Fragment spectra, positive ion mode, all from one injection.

Spectrum(SpectrumId="S1", SelectedIonMz=146.0813, Z="1+", mz=[82.0650, 100.0755, 56.0494, 62.9290, 63.9274, 72.0806, 118.0865, 146.0807, 59.9301, 78.9967, 67.0413, 74.0597, 73.0282, 105.0680], intensity=[100, 89, 15, 12, 8, 6, 6, 4, 4, 4, 4, 4, 3, 3], annotation=["C5H8N+ (loss of CH2O2 + H2O)", "C5H10NO+ (loss of CH2O2)", "C3H6N+ (loss of C3H6O3)", "", "", "C4H10N+ (loss of C2H2O3)", "C5H12NO2+ (loss of CO)", "precursor", "", "", "", "", "", ""])
Call: Ion C6H12NO3+, likely [M+H]+ of C6H11NO3; structure open. Class: Carboxylic acids and derivatives. Retention 453 s.
Possible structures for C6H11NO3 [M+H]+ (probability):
  CN1CC(O)CC1C(=O)O (0.37)
  O=C(O)C1CCC(O)CN1 (0.07)
  (4-hydroxy-1-methylpyrrolidin-2-yl) formate, CN1CC(O)CC1OC=O (0.04)
  not listed (0.52)

Spectrum(SpectrumId="S2", SelectedIonMz=203.1798, Z="1+", mz=[81.0697, 105.0697, 119.0855, 147.1168, 95.0854, 93.0697, 121.1011, 67.0540, 109.1010, 107.0854, 133.1012, 91.0541, 55.0542, 79.0540, 69.0697, 135.1165, 145.1013, 123.1166], intensity=[100, 94, 76, 49, 46, 39, 39, 28, 26, 25, 24, 24, 22, 18, 17, 9, 9, 7], annotation=["C6H9+", "C8H9+ (loss of C7H14)", "C9H11+ (loss of C6H12)", "C11H15+ (loss of C4H8)", "C7H11+", "C7H9+", "C9H13+ (loss of C6H10)", "C5H7+", "C8H13+ (loss of C7H10)", "C8H11+ (loss of C7H12)", "C10H13+ (loss of C5H10)", "C7H7+", "C4H7+", "C6H7+", "C5H9+", "C10H15+ (loss of C5H8)", "C11H13+ (loss of C4H10)", "C9H15+ (loss of C6H8)"])
Call: Ion formula C15H23+; adduct and structure open. Retention 472 s.

Spectrum(SpectrumId="S3", SelectedIonMz=434.2539, Z="1+", mz=[170.0575, 179.0704, 147.0441, 211.0967, 119.0490, 151.0753, 179.1072, 298.1206, 155.0338, 91.0542, 137.0598, 161.0599], intensity=[100, 90, 53, 26, 19, 12, 7, 7, 4, 3, 2, 2], annotation=["C8H10O4+•", "C10H11O3+", "C9H7O2+", "C11H15O4+", "C8H7O+", "C9H11O2+", "C11H15O2+", "", "C7H7O4+", "", "", ""])
Call: Ion C24H36NO6+, likely [M+NH4]+ of C24H32O6; structure open. Retention 477 s.

Spectrum(SpectrumId="S4", SelectedIonMz=211.0968, Z="1+", mz=[155.0338, 119.0490, 91.0540, 170.0576, 109.0282, 147.0441, 137.0233, 95.0491, 79.0540, 68.9968, 81.0334, 123.0440, 81.0696, 151.0752, 94.0412, 123.0801, 137.0598, 65.0384], intensity=[100, 69, 64, 37, 22, 19, 9, 4, 4, 4, 4, 4, 3, 3, 3, 3, 3, 2], annotation=["C7H7O4+ (loss of C4H8)", "C8H7O+ (loss of C3H8O3)", "C7H7+", "C8H10O4+•", "C6H5O2+", "C9H7O2+ (loss of C2H8O2)", "C7H5O3+ (loss of C4H10O)", "C6H7O+", "C6H7+", "C3HO2+", "", "", "", "", "", "", "", ""])
Call: Ion formula C11H15O4+; adduct and structure open. Retention 478 s.

Spectrum(SpectrumId="S5", SelectedIonMz=434.2538, Z="1+", mz=[170.0574, 179.0704, 147.0440, 211.0966, 119.0490, 151.0753, 179.1070, 298.1204, 161.0596, 155.0340, 196.0726], intensity=[100, 90, 56, 29, 20, 13, 10, 4, 3, 3, 2], annotation=["C8H10O4+•", "C10H11O3+", "C9H7O2+", "C11H15O4+", "C8H7O+", "C9H11O2+", "C11H15O2+", "", "", "", ""])
Call: Ion C24H36NO6+, likely [M+NH4]+ of C24H32O6; structure open. Retention 479 s.

Spectrum(SpectrumId="S6", SelectedIonMz=464.2646, Z="1+", mz=[179.0705, 147.0440, 177.0549, 211.0969, 119.0490, 151.0753, 209.1177, 163.0755, 195.1020, 181.0862, 225.1131, 191.1071, 201.0907, 194.0941, 135.0803, 193.0863, 145.0284, 123.0437], intensity=[100, 68, 43, 41, 28, 24, 20, 16, 16, 10, 7, 7, 7, 5, 5, 5, 5, 4], annotation=["C10H11O3+", "C9H7O2+", "C10H9O3+", "C11H15O4+", "C8H7O+", "C9H11O2+", "C12H17O3+", "C10H11O2+", "C11H15O3+", "C10H13O3+", "", "C12H15O2+", "C13H13O2+", "", "C9H11O+", "C11H13O3+", "C9H5O2+", "C7H7O2+"])
Call: Ion C25H38NO7+, likely [M+NH4]+ of C25H34O7; structure open. Retention 480 s.

Spectrum(SpectrumId="S7", SelectedIonMz=419.2069, Z="1+", mz=[147.0440, 179.0703, 119.0491, 151.0754, 191.1067, 163.0754, 209.1174, 181.0862, 91.0542, 135.0804, 211.0969, 194.0938, 149.0234, 195.1017, 201.0906, 167.0702, 131.0856, 133.0648], intensity=[100, 86, 76, 46, 37, 26, 23, 23, 19, 15, 14, 11, 10, 10, 8, 8, 7, 7], annotation=["C9H7O2+", "C10H11O3+", "C8H7O+", "C9H11O2+", "C12H15O2+", "C10H11O2+", "C12H17O3+", "C10H13O3+", "C7H7+", "C9H11O+", "C11H15O4+", "C11H14O3+•", "C8H5O3+", "C11H15O3+", "C13H13O2+", "C9H11O3+", "C10H11+", "C9H9O+"])
Call: Ion C23H31O7+, likely [M+H]+ of C23H30O7; structure open. Retention 481 s.
Possible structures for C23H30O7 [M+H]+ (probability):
  COc1cc(CC(C)Oc2c(OC)cc(C=CCO)cc2OC)cc(OC)c1OC (0.21)
  C=CCc1cc(OC)c(OC(CO)Cc2cc(OC)c(OC)c(OC)c2)c(OC)c1 (0.13)
  CC=Cc1cc(OC)c(OC(CO)Cc2cc(OC)c(OC)c(OC)c2)c(OC)c1 (0.05)
  not listed (0.61)

Spectrum(SpectrumId="S8", SelectedIonMz=203.1796, Z="1+", mz=[95.0854, 81.0697, 109.1011, 105.0697, 107.0854, 67.0540, 93.0697, 119.0855, 147.1169, 91.0541, 79.0540, 133.1012, 121.1011, 55.0541, 69.0697, 123.1168, 161.1325, 203.1797], intensity=[100, 75, 60, 60, 49, 45, 38, 34, 32, 21, 18, 17, 14, 14, 9, 6, 6, 3], annotation=["C7H11+", "C6H9+", "C8H13+ (loss of C7H10)", "C8H9+ (loss of C7H14)", "C8H11+ (loss of C7H12)", "C5H7+", "C7H9+", "C9H11+ (loss of C6H12)", "C11H15+ (loss of C4H8)", "C7H7+", "C6H7+", "C10H13+ (loss of C5H10)", "C9H13+ (loss of C6H10)", "C4H7+", "C5H9+", "C9H15+ (loss of C6H8)", "C12H17+ (loss of C3H6)", "precursor"])
Call: Ion formula C15H23+; adduct and structure open. Retention 482 s.

Spectrum(SpectrumId="S9", SelectedIonMz=464.2644, Z="1+", mz=[179.0707, 170.0578, 147.0442, 209.1177, 177.0550, 191.1070, 211.0969, 119.0492, 194.0940, 151.0755, 181.0865, 195.1021, 163.0757, 154.0626, 193.0858, 195.0655, 161.0603, 91.0544], intensity=[100, 83, 57, 55, 55, 36, 35, 22, 18, 13, 12, 11, 7, 6, 5, 5, 4, 4], annotation=["C10H11O3+", "C8H10O4+•", "C9H7O2+", "C12H17O3+", "C10H9O3+", "C12H15O2+", "C11H15O4+", "C8H7O+", "C11H14O3+•", "C9H11O2+", "C10H13O3+", "C11H15O3+", "C10H11O2+", "", "C11H13O3+", "C10H11O4+", "", ""])
Call: Ion C25H38NO7+, likely [M+NH4]+ of C25H34O7; structure open. Retention 483 s.

Spectrum(SpectrumId="S10", SelectedIonMz=211.0968, Z="1+", mz=[155.0339, 119.0490, 91.0540, 170.0575, 137.0597, 109.0283, 147.0442, 79.0541, 123.0440, 137.0229, 167.0701, 95.0489, 81.0697, 94.0414, 55.0179, 105.0698, 81.0330, 103.0545], intensity=[100, 72, 63, 40, 28, 25, 18, 8, 8, 7, 6, 5, 5, 5, 4, 4, 4, 4], annotation=["C7H7O4+ (loss of C4H8)", "C8H7O+ (loss of C3H8O3)", "C7H7+", "C8H10O4+•", "C8H9O2+ (loss of C3H6O2)", "C6H5O2+", "C9H7O2+ (loss of C2H8O2)", "C6H7+", "C7H7O2+ (loss of C4H8O2)", "C7H5O3+ (loss of C4H10O)", "C9H11O3+ (loss of C2H4O)", "C6H7O+", "C6H9+", "", "C3H3O+", "", "", ""])
Call: Ion formula C11H15O4+; adduct and structure open. Retention 486 s.

Spectrum(SpectrumId="S11", SelectedIonMz=211.0967, Z="1+", mz=[155.0340, 119.0492, 91.0541, 170.0578, 109.0284, 147.0443, 137.0235, 68.9970, 81.0334, 95.0491, 151.0757, 79.0541, 127.0390, 123.0442, 65.0385, 103.0541, 94.0413], intensity=[100, 59, 53, 35, 24, 18, 8, 4, 3, 3, 3, 3, 2, 2, 2, 2, 2], annotation=["C7H7O4+ (loss of C4H8)", "C8H7O+ (loss of C3H8O3)", "C7H7+", "C8H10O4+•", "C6H5O2+", "C9H7O2+ (loss of C2H8O2)", "C7H5O3+ (loss of C4H10O)", "", "", "", "", "", "", "", "", "", ""])
Call: Ion formula C11H15O4+; adduct and structure open. Retention 495 s.

Spectrum(SpectrumId="S12", SelectedIonMz=179.0705, Z="1+", mz=[91.0541, 119.0492, 151.0755, 55.9343, 121.0648, 147.0442, 136.0520, 107.0490, 95.0490, 138.0678, 108.0569, 147.0806, 149.0598, 93.0698, 117.0699, 65.0385, 79.0541, 164.0835], intensity=[100, 43, 39, 28, 19, 17, 15, 14, 13, 9, 8, 8, 8, 8, 8, 7, 7, 7], annotation=["C7H7+ (loss of C3H4O3)", "C8H7O+ (loss of C2H4O2)", "C9H11O2+ (loss of CO)", "", "C8H9O+ (loss of C2H2O2)", "C9H7O2+ (loss of CH4O)", "C8H8O2+•", "C7H7O+ (loss of C3H4O2)", "C6H7O+ (loss of C4H4O2)", "", "", "", "C9H9O2+ (loss of CH2O)", "C7H9+ (loss of C3H2O3)", "C9H9+ (loss of CH2O3)", "C5H5+", "C6H7+", ""])
Call: Ion formula C10H11O3+; adduct and structure open. Retention 495 s.

Spectrum(SpectrumId="S13", SelectedIonMz=195.1016, Z="1+", mz=[139.0390, 154.0625, 105.0698, 103.0541, 135.0805, 79.0540, 107.0490, 111.0439, 95.0490, 57.0334, 91.0541, 120.0569, 121.0646, 71.9400, 131.0492, 55.0178, 89.0596, 71.9291], intensity=[100, 96, 49, 45, 29, 25, 23, 17, 10, 9, 9, 9, 8, 6, 6, 5, 5, 5], annotation=["C7H7O3+ (loss of C4H8)", "C8H10O3+•", "C8H9+ (loss of C3H6O3)", "C8H7+ (loss of C3H8O3)", "C9H11O+ (loss of C2H4O2)", "C6H7+", "C7H7O+ (loss of C4H8O2)", "C6H7O2+ (loss of C5H8O)", "C6H7O+", "C3H5O+", "C7H7+", "", "C8H9O+ (loss of C3H6O2)", "", "C9H7O+ (loss of C2H8O2)", "C3H3O+", "", ""])
Call: Ion C11H15O3+, likely [M+H]+ of C11H14O3; structure open. Retention 495 s.
Possible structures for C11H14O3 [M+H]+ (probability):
  Methoxyeugenol, C=CCc1cc(OC)c(O)c(OC)c1 (0.25)
  not listed (0.75)

Spectrum(SpectrumId="S14", SelectedIonMz=405.1912, Z="1+", mz=[165.0549, 156.0417, 147.0441, 137.0598, 181.0863, 119.0490, 153.0546, 187.0757, 194.0936, 97.0647, 197.0810, 195.1020, 191.1070, 167.0703, 151.0757, 179.0706, 209.1172, 169.0498], intensity=[100, 79, 47, 41, 29, 27, 20, 19, 18, 16, 13, 12, 12, 12, 11, 11, 10, 9], annotation=["C9H9O3+", "C7H8O4+•", "C9H7O2+", "C8H9O2+", "C10H13O3+", "C8H7O+", "C8H9O3+", "C12H11O2+", "C11H14O3+•", "C6H9O+", "C10H13O4+", "C11H15O3+", "C12H15O2+", "C9H11O3+", "C9H11O2+", "C10H11O3+", "C12H17O3+", "C8H9O4+"])
Call: Ion C22H29O7+, likely [M+H]+ of C22H28O7; structure open. Retention 496 s.

Spectrum(SpectrumId="S15", SelectedIonMz=205.1226, Z="1+", mz=[91.0541, 121.0648, 55.9343, 135.0805, 161.0599, 105.0698, 117.0698, 115.0542, 158.0727, 175.0759, 159.0807, 151.0755, 147.0807, 119.0855, 67.0540, 128.0621, 95.0490, 164.0835], intensity=[100, 77, 52, 51, 46, 46, 43, 43, 40, 38, 38, 37, 31, 25, 25, 24, 23, 23], annotation=["C7H7+", "C8H9O+ (loss of C5H8O)", "", "C9H11O+ (loss of C4H6O)", "C10H9O2+ (loss of C3H8)", "C8H9+", "C9H9+ (loss of C4H8O2)", "C9H7+ (loss of C4H10O2)", "C11H10O+•", "C11H11O2+ (loss of C2H6)", "C11H11O+ (loss of C2H6O)", "C9H11O2+ (loss of C4H6)", "C10H11O+ (loss of C3H6O)", "C9H11+ (loss of C4H6O2)", "C5H7+", "C10H8+•", "C6H7O+", "C10H12O2+•"])
Call: Ion formula C13H17O2+; adduct and structure open. Retention 497 s.

Spectrum(SpectrumId="S16", SelectedIonMz=464.2643, Z="1+", mz=[170.0576, 179.0704, 147.0441, 209.1175, 211.0968, 119.0492, 194.0939, 163.0755, 181.0861, 151.0755, 195.1017, 154.0625, 225.1125, 201.0912, 233.1178, 167.0705, 155.0338, 187.0754], intensity=[100, 95, 59, 49, 39, 22, 19, 17, 16, 16, 14, 14, 9, 7, 7, 5, 5, 5], annotation=["C8H10O4+•", "C10H11O3+", "C9H7O2+", "C12H17O3+", "C11H15O4+", "C8H7O+", "C11H14O3+•", "C10H11O2+", "C10H13O3+", "C9H11O2+", "C11H15O3+", "C8H10O3+•", "C12H17O4+", "C13H13O2+", "C14H17O3+", "C9H11O3+", "C7H7O4+", "C12H11O2+"])
Call: Ion C25H38NO7+, likely [M+NH4]+ of C25H34O7; structure open. Retention 501 s.

Spectrum(SpectrumId="S17", SelectedIonMz=387.1804, Z="1+", mz=[317.1024, 181.0862, 187.0757, 285.1130, 159.0807, 192.0784, 219.1022, 269.1179, 195.1018, 151.0755, 191.0704, 302.0792, 178.0628, 271.0971, 255.1022, 256.0735, 91.0542, 278.1307], intensity=[100, 25, 24, 24, 21, 12, 11, 11, 11, 10, 10, 9, 9, 9, 9, 8, 8, 8], annotation=["C17H17O6+ (loss of C5H10)", "C10H13O3+", "C12H11O2+", "", "C11H11O+", "C11H12O3+•", "C13H15O3+", "C17H17O3+", "C11H15O3+", "C9H11O2+", "C11H11O3+", "", "", "C16H15O4+", "C16H15O3+", "", "C7H7+", ""])
Call: Ion formula C22H27O6+; adduct and structure open. Retention 501 s.

Spectrum(SpectrumId="S18", SelectedIonMz=195.1016, Z="1+", mz=[154.0625, 139.0390, 103.0541, 105.0697, 79.0540, 135.0805, 107.0490, 111.0440, 91.0541, 95.0490, 65.0384, 131.0493, 120.0563, 121.0648, 55.0177, 165.0549, 93.0334, 92.0573], intensity=[100, 92, 46, 41, 22, 20, 17, 17, 11, 8, 7, 7, 5, 4, 4, 4, 4, 4], annotation=["C8H10O3+•", "C7H7O3+ (loss of C4H8)", "C8H7+ (loss of C3H8O3)", "C8H9+ (loss of C3H6O3)", "C6H7+", "C9H11O+ (loss of C2H4O2)", "C7H7O+ (loss of C4H8O2)", "C6H7O2+ (loss of C5H8O)", "C7H7+", "C6H7O+", "C5H5+", "C9H7O+ (loss of C2H8O2)", "", "C8H9O+ (loss of C3H6O2)", "", "", "", ""])
Call: Ion formula C11H15O3+; adduct and structure open. Retention 501 s.

Spectrum(SpectrumId="S19", SelectedIonMz=211.0965, Z="1+", mz=[155.0339, 119.0492, 170.0577, 91.0541, 109.0284, 147.0442, 137.0235, 68.9970, 151.0756, 81.0334, 95.0490, 136.0520, 123.0441, 123.0805], intensity=[100, 53, 46, 35, 23, 15, 8, 3, 3, 3, 3, 2, 2, 2], annotation=["C7H7O4+ (loss of C4H8)", "C8H7O+ (loss of C3H8O3)", "C8H10O4+•", "C7H7+", "C6H5O2+", "C9H7O2+ (loss of C2H8O2)", "C7H5O3+ (loss of C4H10O)", "", "", "", "", "", "", ""])
Call: Ion formula C11H15O4+; adduct and structure open. Retention 502 s.

Spectrum(SpectrumId="S20", SelectedIonMz=225.1124, Z="1+", mz=[151.0755, 167.0705, 165.0912, 153.0547, 91.0541, 150.0677, 105.0697, 121.0648, 168.0783, 162.0676, 107.0491, 57.0334, 139.0755, 95.0490, 79.0541, 133.0649, 138.0676, 108.0569], intensity=[100, 53, 32, 27, 26, 23, 22, 20, 19, 17, 16, 16, 14, 13, 12, 11, 10, 9], annotation=["C9H11O2+ (loss of C3H6O2)", "C9H11O3+ (loss of C3H6O)", "C10H13O2+ (loss of C2H4O2)", "C8H9O3+ (loss of C4H8O)", "C7H7+", "C9H10O2+•", "C8H9+", "C8H9O+", "C9H12O3+•", "C10H10O2+•", "C7H7O+", "C3H5O+", "C8H11O2+ (loss of C4H6O2)", "C6H7O+", "C6H7+", "C9H9O+ (loss of C3H8O3)", "", ""])
Call: Ion formula C12H17O4+; adduct and structure open. Class: Benzene and substituted derivatives. Retention 502 s.

Spectrum(SpectrumId="S21", SelectedIonMz=147.0441, Z="1+", mz=[91.0541, 65.0385, 119.0492, 68.9970, 147.0442, 64.9272], intensity=[100, 23, 22, 13, 12, 3], annotation=["C7H7+ (loss of C2O2)", "C5H5+ (loss of C4H2O2)", "C8H7O+ (loss of CO)", "C3HO2+ (loss of C6H6)", "precursor", ""])
Call: Ion formula C9H7O2+; adduct and structure open. Retention 504 s.

Spectrum(SpectrumId="S22", SelectedIonMz=387.1803, Z="1+", mz=[317.1021, 285.1126, 269.1172, 302.0785, 256.0734, 181.0857, 278.1305, 313.1077, 284.0676, 300.1363, 299.0919, 271.0966, 315.1229, 91.0538, 286.1203, 105.0695, 151.0751, 221.0803], intensity=[100, 22, 11, 10, 10, 9, 7, 7, 7, 7, 6, 6, 5, 5, 5, 5, 5, 5], annotation=["C17H17O6+ (loss of C5H10)", "C17H17O4+", "C17H17O3+", "C16H14O6+•", "", "C10H13O3+", "", "C18H17O5+ (loss of C4H10O)", "", "", "C17H15O5+ (loss of C5H12O)", "C16H15O4+", "C18H19O5+ (loss of C4H8O)", "C7H7+", "", "C8H9+", "C9H11O2+", "C12H13O4+"])
Call: Ion formula C22H27O6+; adduct and structure open. Retention 504 s.

Spectrum(SpectrumId="S23", SelectedIonMz=209.1175, Z="1+", mz=[178.0990, 163.0754, 179.0705, 151.0754, 107.0491, 121.0647, 135.0805, 91.0541, 194.0939, 147.0441, 147.0805, 119.0492, 166.0625, 162.0676, 149.0598, 181.0861, 165.0549, 136.0520], intensity=[100, 91, 79, 78, 64, 62, 54, 50, 47, 47, 46, 39, 35, 34, 30, 29, 24, 21], annotation=["C11H14O2+•", "C10H11O2+ (loss of C2H6O)", "C10H11O3+ (loss of C2H6)", "C9H11O2+ (loss of C3H6O)", "C7H7O+", "C8H9O+ (loss of C4H8O2)", "C9H11O+ (loss of C3H6O2)", "C7H7+", "C11H14O3+•", "C9H7O2+ (loss of C3H10O)", "C10H11O+ (loss of C2H6O2)", "C8H7O+ (loss of C4H10O2)", "C9H10O3+•", "C10H10O2+•", "C9H9O2+ (loss of C3H8O)", "C10H13O3+ (loss of C2H4)", "C9H9O3+ (loss of C3H8)", "C8H8O2+•"])
Call: Ion formula C12H17O3+; adduct and structure open. Retention 505 s.

Spectrum(SpectrumId="S24", SelectedIonMz=179.0704, Z="1+", mz=[91.0541, 119.0491, 147.0441, 65.0385, 95.0490, 79.0540, 55.9343, 136.0520, 103.0541, 108.0569, 151.0756, 123.0805, 80.0618, 55.0177, 105.0696, 68.9970, 67.0541, 93.0697], intensity=[100, 59, 25, 9, 5, 5, 4, 4, 3, 3, 3, 3, 3, 2, 2, 2, 2, 2], annotation=["C7H7+ (loss of C3H4O3)", "C8H7O+ (loss of C2H4O2)", "C9H7O2+ (loss of CH4O)", "C5H5+", "C6H7O+ (loss of C4H4O2)", "C6H7+", "", "", "", "", "", "", "", "", "", "", "", ""])
Call: Ion formula C10H11O3+; adduct and structure open. May be an in-source fragment. Retention 505 s.

Spectrum(SpectrumId="S25", SelectedIonMz=228.1962, Z="1+", mz=[95.0854, 67.0541, 55.0541, 81.0697, 109.1011, 55.9343, 83.0854, 69.0697, 93.0698, 79.0541, 90.9475, 91.0541, 97.1010, 57.0698, 105.0698, 133.1011, 119.0856, 85.0646], intensity=[100, 64, 58, 57, 32, 19, 18, 17, 10, 9, 7, 7, 6, 5, 5, 4, 4, 4], annotation=["C7H11+", "C5H7+", "C4H7+", "C6H9+", "C8H13+", "", "C6H11+", "C5H9+", "C7H9+", "C6H7+", "", "C7H7+", "C7H13+", "C4H9+", "C8H9+", "C10H13+ (loss of C3H13NO2)", "C9H11+", "C5H9O+"])
Call: Ion formula C13H26NO2+; adduct and structure open. Retention 506 s.

Spectrum(SpectrumId="S26", SelectedIonMz=203.1796, Z="1+", mz=[105.0697, 95.0854, 81.0697, 119.0855, 147.1169, 93.0697, 109.1011, 67.0540, 121.1012, 107.0854, 55.0541, 133.1011, 91.0541, 79.0540, 69.0697, 123.1173, 161.1324, 131.0853], intensity=[100, 74, 70, 64, 46, 45, 44, 42, 39, 33, 30, 29, 26, 17, 17, 8, 6, 5], annotation=["C8H9+ (loss of C7H14)", "C7H11+", "C6H9+", "C9H11+ (loss of C6H12)", "C11H15+ (loss of C4H8)", "C7H9+", "C8H13+ (loss of C7H10)", "C5H7+", "C9H13+ (loss of C6H10)", "C8H11+ (loss of C7H12)", "C4H7+", "C10H13+ (loss of C5H10)", "C7H7+", "C6H7+", "C5H9+", "C9H15+ (loss of C6H8)", "C12H17+ (loss of C3H6)", "C10H11+ (loss of C5H12)"])
Call: Ion formula C15H23+; adduct and structure open. Retention 507 s.

Spectrum(SpectrumId="S27", SelectedIonMz=228.1962, Z="1+", mz=[95.0861, 67.0546, 55.0545, 81.0703, 109.1019, 55.9347, 83.0860, 69.0702, 93.0704, 90.9482, 79.0547, 91.0547, 97.1018, 128.9516, 57.0702, 113.9645, 72.9375, 73.9453], intensity=[100, 64, 59, 57, 30, 29, 18, 18, 12, 9, 8, 7, 7, 5, 5, 5, 5, 4], annotation=["C7H11+", "C5H7+", "C4H7+", "C6H9+", "C8H13+", "", "C6H11+", "C5H9+", "C7H9+", "", "C6H7+", "C7H7+", "C7H13+", "", "C4H9+", "", "", ""])
Call: Ion formula C13H26NO2+; adduct and structure open. Retention 509 s.

Spectrum(SpectrumId="S28", SelectedIonMz=405.1910, Z="1+", mz=[151.0754, 165.0550, 191.1068, 317.1027, 181.0861, 189.0914, 160.0880, 121.0648, 149.0598, 177.0915, 209.0815, 255.1027, 129.0703, 147.0806, 170.0567, 167.0706, 155.0704, 227.1075], intensity=[100, 79, 74, 30, 25, 21, 21, 21, 20, 18, 17, 17, 16, 14, 14, 14, 14, 14], annotation=["C9H11O2+", "C9H9O3+", "C12H15O2+", "C17H17O6+ (loss of C5H12O)", "C10H13O3+", "C12H13O2+", "C11H12O+•", "C8H9O+", "C9H9O2+", "C11H13O2+", "C11H13O4+", "", "C10H9+", "C10H11O+", "C8H10O4+•", "C9H11O3+", "C8H11O3+", ""])
Call: Ion C22H29O7+, likely [M+H]+ of C22H28O7; structure open. Retention 510 s.

Spectrum(SpectrumId="S29", SelectedIonMz=387.1808, Z="1+", mz=[177.0550, 149.0599, 165.0913, 209.0812, 121.0649, 151.0756, 346.1416, 208.0735, 189.0914, 331.1180, 103.0543, 195.0655, 106.0413, 181.0862, 217.0864, 163.0756, 299.0921, 197.0811], intensity=[100, 92, 69, 69, 65, 62, 56, 38, 38, 35, 30, 30, 27, 26, 25, 25, 25, 23], annotation=["C10H9O3+", "C9H9O2+", "C10H13O2+", "C11H13O4+", "C8H9O+", "C9H11O2+", "C19H22O6+•", "C11H12O4+•", "C12H13O2+", "C18H19O6+ (loss of C4H8)", "C8H7+", "C10H11O4+", "C7H6O+•", "C10H13O3+", "C13H13O3+", "C10H11O2+", "C17H15O5+ (loss of C5H12O)", "C10H13O4+"])
Call: Ion formula C22H27O6+; adduct and structure open. Retention 510 s.

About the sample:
Organism or sample type: Piper
MS platform: Orbitrap ID-X
Study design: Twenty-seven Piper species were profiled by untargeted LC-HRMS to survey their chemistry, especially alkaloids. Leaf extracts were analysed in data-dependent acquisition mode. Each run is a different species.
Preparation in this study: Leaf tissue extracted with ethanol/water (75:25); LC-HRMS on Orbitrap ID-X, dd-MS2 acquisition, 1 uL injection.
Material: leaf
Method: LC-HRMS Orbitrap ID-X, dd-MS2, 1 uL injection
Extract: ethanol/water 75:25
Data set: Piper Plants LC-HRMS Screening
